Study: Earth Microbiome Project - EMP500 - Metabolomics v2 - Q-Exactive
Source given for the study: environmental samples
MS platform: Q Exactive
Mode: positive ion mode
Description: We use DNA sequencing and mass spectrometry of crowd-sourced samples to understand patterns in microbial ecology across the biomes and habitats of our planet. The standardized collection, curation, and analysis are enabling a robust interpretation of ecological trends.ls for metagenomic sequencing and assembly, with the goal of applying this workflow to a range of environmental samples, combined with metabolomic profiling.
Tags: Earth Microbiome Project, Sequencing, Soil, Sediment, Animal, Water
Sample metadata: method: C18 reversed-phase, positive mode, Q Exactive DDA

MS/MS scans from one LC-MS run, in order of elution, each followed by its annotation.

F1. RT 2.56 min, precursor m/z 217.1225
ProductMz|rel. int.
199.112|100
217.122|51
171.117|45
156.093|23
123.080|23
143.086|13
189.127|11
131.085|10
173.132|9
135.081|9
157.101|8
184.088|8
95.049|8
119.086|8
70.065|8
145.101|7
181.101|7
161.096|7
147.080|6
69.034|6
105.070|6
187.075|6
Assigned ions: 199.112 C14H15O+, 171.117 C13H15+, 143.086 C11H11+, 123.080 C8H11O+. Composition C14H17O2+; not identified further. Estimated probability 1.00.

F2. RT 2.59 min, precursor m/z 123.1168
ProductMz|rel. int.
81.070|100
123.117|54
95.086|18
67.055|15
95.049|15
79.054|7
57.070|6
Assigned ions: 95.086 C7H11+, 81.070 C6H9+, 67.055 C5H7+. Composition C9H15+; not identified further. Estimated probability 1.00.

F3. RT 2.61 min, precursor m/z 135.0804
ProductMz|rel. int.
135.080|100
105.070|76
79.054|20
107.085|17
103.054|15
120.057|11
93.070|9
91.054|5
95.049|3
Main product ions: 107.085 C8H11+, 105.070 C8H9+, 103.054 C8H7+, 79.054 C6H7+. Composition C9H11O+; not identified further. Estimated probability 1.00.

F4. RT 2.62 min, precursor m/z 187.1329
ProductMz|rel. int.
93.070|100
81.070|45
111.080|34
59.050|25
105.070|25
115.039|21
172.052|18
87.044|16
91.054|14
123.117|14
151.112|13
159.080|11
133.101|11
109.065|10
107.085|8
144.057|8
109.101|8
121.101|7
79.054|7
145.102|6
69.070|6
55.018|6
Peaks explained: 93.070 C7H9+, 81.070 C6H9+. Composition C10H19O3+; not identified further. Estimated probability 0.99.

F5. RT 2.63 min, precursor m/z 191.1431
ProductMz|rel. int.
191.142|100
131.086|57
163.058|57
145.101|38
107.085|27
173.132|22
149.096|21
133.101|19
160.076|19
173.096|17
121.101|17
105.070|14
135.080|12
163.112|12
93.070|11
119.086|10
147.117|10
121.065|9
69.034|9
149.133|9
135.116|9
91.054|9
Composition C13H19O+; not identified further. Estimated probability 1.00.

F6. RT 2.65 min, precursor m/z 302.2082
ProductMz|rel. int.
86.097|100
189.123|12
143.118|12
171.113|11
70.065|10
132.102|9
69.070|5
Main product ions: 189.123 C8H17N2O3+, 171.113 C8H15N2O2+, 143.118 C7H15N2O+, 86.097 C5H12N+. Likely formula C14H27N3O4 ([M+H]+, ion C14H28N3O4+). Estimated probability 1.00.

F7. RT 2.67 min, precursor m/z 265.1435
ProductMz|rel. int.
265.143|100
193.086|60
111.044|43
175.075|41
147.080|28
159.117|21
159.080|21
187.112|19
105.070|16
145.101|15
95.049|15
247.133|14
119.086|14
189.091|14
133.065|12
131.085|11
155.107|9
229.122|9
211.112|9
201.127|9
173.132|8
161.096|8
Assigned ions: 193.086 C11H13O3+, 175.075 C11H11O2+, 147.080 C10H11O+, 111.044 C6H7O2+. Composition C15H21O4+; not identified further. Estimated probability 1.00.

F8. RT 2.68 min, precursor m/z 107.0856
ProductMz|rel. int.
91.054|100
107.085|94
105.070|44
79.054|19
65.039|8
Composition C8H11+; not identified further. Estimated probability 1.00.
